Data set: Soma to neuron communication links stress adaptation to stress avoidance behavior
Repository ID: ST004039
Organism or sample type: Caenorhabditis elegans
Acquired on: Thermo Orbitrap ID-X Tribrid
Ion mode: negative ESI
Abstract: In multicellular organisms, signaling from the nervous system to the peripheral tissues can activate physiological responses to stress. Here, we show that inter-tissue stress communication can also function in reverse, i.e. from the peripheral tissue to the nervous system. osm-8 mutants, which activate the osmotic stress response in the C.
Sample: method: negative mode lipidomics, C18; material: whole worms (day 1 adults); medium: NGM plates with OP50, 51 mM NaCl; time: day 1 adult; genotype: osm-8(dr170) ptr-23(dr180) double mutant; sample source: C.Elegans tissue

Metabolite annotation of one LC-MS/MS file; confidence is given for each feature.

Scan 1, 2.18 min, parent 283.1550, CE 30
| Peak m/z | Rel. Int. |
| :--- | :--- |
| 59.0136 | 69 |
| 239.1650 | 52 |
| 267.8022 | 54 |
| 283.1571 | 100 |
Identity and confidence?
Composition C15H23O5-; not identified further. Confidence 0.91.
Annotated peaks: 283.1571 = precursor; 239.1650 = C14H23O3- loss of CO2; 59.0136 = C2H3O2-

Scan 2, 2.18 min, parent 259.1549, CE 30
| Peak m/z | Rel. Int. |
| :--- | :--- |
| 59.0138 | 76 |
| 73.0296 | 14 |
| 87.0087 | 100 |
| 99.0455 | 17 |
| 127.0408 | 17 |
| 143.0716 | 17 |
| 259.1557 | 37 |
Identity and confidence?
Composition C13H23O5-; not identified further. Confidence 1.00.
Annotated peaks: 259.1557 = precursor; 143.0716 = C7H11O3-; 127.0408 = C6H7O3-; 99.0455 = C5H7O2-; 87.0087 = C3H3O3-; 73.0296 = C3H5O2-; 59.0138 = C2H3O2-

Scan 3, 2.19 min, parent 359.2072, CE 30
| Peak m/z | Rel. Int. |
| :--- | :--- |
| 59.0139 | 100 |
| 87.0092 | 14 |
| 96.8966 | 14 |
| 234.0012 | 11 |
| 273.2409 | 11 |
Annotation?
Composition C18H31O7-; not identified further. Confidence 0.97.
Annotated peaks: 87.0092 = C3H3O3-; 59.0139 = C2H3O2-

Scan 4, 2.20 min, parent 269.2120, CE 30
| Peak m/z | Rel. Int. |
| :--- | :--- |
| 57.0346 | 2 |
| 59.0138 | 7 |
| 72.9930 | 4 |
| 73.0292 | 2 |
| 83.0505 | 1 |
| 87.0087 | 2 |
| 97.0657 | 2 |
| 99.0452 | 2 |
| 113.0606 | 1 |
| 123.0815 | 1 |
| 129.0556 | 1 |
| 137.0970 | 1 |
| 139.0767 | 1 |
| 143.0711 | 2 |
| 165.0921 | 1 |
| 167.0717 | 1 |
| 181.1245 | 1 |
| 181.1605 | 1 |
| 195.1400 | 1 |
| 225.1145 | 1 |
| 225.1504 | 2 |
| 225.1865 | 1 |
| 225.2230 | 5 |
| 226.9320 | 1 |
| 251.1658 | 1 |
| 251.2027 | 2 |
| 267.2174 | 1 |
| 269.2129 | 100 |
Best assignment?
Ion C16H29O3-, likely [M-H]- of C16H30O3; structure open. Confidence 0.87.
Annotated peaks: 269.2129 = precursor; 225.2230 = C15H29O- loss of CO2; 225.1865 = C14H25O2- loss of C2H4O; 225.1504 = C13H21O3- loss of C3H8; 195.1400 = C12H19O2- loss of C4H10O; 181.1605 = C12H21O- loss of C4H8O2; 143.0711 = C7H11O3-; 139.0767 = C8H11O2-; 137.0970 = C9H13O-; 129.0556 = C6H9O3-; 123.0815 = C8H11O-; 113.0606 = C6H9O2-; 99.0452 = C5H7O2-; 97.0657 = C6H9O-; 87.0087 = C3H3O3-; 83.0505 = C5H7O-; 73.0292 = C3H5O2-; 72.9930 = C2HO3-; 59.0138 = C2H3O2-; 57.0346 = C3H5O-

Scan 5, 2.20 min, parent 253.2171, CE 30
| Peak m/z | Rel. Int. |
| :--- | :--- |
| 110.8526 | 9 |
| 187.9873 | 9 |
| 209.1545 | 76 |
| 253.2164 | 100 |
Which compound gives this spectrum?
Composition C16H29O2-; not identified further. May be an in-source fragment. Confidence 1.00.
Annotated peaks: 253.2164 = precursor; 209.1545 = C13H21O2- loss of C3H8

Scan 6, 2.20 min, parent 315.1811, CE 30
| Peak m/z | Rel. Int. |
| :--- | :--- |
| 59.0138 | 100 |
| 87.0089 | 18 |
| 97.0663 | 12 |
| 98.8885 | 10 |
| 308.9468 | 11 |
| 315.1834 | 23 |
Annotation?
Composition C16H27O6-; not identified further. Confidence 0.99.
Annotated peaks: 315.1834 = precursor; 97.0663 = C6H9O-; 87.0089 = C3H3O3-; 59.0138 = C2H3O2-

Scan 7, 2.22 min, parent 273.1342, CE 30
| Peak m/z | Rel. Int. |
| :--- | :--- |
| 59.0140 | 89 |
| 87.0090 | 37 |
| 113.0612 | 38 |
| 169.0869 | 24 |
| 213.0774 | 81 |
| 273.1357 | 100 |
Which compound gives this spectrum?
Composition C13H21O6-; not identified further. Confidence 0.99.
Annotated peaks: 273.1357 = precursor; 213.0774 = C10H13O5- loss of C3H8O; 169.0869 = C9H13O3-; 113.0612 = C6H9O2-; 87.0090 = C3H3O3-; 59.0140 = C2H3O2-

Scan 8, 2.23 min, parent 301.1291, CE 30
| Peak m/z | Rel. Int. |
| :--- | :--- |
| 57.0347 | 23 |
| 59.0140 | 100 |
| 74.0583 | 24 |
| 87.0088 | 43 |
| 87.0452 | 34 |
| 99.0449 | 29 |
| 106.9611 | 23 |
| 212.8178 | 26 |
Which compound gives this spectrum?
Composition C14H21O7-; not identified further. Confidence 0.99.
Annotated peaks: 99.0449 = C5H7O2-; 87.0452 = C4H7O2-; 87.0088 = C3H3O3-; 59.0140 = C2H3O2-; 57.0347 = C3H5O-

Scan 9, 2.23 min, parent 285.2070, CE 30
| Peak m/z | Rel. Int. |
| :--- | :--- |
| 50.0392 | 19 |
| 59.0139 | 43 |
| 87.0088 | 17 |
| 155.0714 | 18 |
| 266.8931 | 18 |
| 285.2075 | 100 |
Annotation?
Composition C16H29O4-; not identified further. Confidence 0.95.
Annotated peaks: 285.2075 = precursor; 155.0714 = C8H11O3-; 87.0088 = C3H3O3-; 59.0139 = C2H3O2-

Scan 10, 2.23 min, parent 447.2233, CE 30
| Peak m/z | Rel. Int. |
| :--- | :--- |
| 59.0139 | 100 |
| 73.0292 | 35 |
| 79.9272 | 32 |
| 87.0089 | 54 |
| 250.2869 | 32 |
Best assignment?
Composition C21H35O10-; not identified further. Confidence 0.97.
Annotated peaks: 87.0089 = C3H3O3-; 73.0292 = C3H5O2-; 59.0139 = C2H3O2-

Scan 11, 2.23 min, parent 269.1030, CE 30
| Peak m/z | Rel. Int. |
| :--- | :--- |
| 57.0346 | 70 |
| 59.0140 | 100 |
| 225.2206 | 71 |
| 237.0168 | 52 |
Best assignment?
Composition C13H17O6-; not identified further. Confidence 0.91.
Annotated peaks: 59.0140 = C2H3O2-; 57.0346 = C3H5O-

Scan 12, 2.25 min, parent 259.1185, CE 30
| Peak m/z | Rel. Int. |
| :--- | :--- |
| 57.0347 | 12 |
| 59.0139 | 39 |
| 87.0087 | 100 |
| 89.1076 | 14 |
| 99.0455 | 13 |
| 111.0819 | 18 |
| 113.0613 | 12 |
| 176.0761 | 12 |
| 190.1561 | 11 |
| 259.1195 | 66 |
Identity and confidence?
Composition C12H19O6-; not identified further. Confidence 1.00.
Annotated peaks: 259.1195 = precursor; 113.0613 = C6H9O2-; 111.0819 = C7H11O-; 99.0455 = C5H7O2-; 87.0087 = C3H3O3-; 59.0139 = C2H3O2-; 57.0347 = C3H5O-

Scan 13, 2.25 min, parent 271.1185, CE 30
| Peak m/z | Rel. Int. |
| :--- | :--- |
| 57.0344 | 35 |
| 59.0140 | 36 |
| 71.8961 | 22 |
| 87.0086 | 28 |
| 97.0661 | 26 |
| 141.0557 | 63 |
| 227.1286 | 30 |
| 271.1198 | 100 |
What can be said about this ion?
Composition C13H19O6-; not identified further. Confidence 0.99.
Annotated peaks: 271.1198 = precursor; 227.1286 = C12H19O4- loss of CO2; 141.0557 = C7H9O3-; 97.0661 = C6H9O-; 87.0086 = C3H3O3-; 59.0140 = C2H3O2-; 57.0344 = C3H5O-

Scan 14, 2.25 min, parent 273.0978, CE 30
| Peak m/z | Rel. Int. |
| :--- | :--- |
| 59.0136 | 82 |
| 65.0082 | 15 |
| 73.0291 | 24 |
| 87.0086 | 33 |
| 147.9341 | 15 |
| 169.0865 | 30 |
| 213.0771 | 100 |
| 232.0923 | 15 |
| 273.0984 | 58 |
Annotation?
Composition C12H17O7-; not identified further. Confidence 0.99.
Annotated peaks: 273.0984 = precursor; 213.0771 = C10H13O5- loss of C2H4O2; 169.0865 = C9H13O3-; 87.0086 = C3H3O3-; 73.0291 = C3H5O2-; 59.0136 = C2H3O2-

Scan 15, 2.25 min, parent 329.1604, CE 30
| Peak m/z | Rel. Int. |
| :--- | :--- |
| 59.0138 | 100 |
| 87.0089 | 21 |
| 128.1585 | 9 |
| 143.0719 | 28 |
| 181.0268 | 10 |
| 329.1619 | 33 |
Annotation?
Composition C16H25O7-; not identified further. Another ion of the same compound would help confirm this. Confidence 0.93.
Annotated peaks: 329.1619 = precursor; 143.0719 = C7H11O3-; 87.0089 = C3H3O3-; 59.0138 = C2H3O2-

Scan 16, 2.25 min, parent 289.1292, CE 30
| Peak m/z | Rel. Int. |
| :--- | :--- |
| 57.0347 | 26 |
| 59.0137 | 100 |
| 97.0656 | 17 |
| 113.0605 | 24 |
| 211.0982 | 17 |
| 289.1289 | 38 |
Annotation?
Ion C13H21O7-, likely [M-H]- of C13H22O7; structure open. Confidence 0.73.
Annotated peaks: 289.1289 = precursor; 211.0982 = C11H15O4- loss of C2H6O3; 113.0605 = C6H9O2-; 97.0656 = C6H9O-; 59.0137 = C2H3O2-; 57.0347 = C3H5O-

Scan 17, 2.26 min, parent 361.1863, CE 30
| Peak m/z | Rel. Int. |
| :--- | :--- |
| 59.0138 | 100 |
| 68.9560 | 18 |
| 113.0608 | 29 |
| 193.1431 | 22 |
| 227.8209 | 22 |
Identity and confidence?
Composition C17H29O8-; not identified further. Confidence 0.92.
Annotated peaks: 113.0608 = C6H9O2-; 59.0138 = C2H3O2-

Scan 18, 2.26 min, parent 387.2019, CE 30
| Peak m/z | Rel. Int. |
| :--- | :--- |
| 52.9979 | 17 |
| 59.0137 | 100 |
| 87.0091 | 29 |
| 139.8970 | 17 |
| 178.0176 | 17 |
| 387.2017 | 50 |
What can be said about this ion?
Composition C19H31O8-; not identified further. Confidence 0.91.
Annotated peaks: 387.2017 = precursor; 87.0091 = C3H3O3-; 59.0137 = C2H3O2-
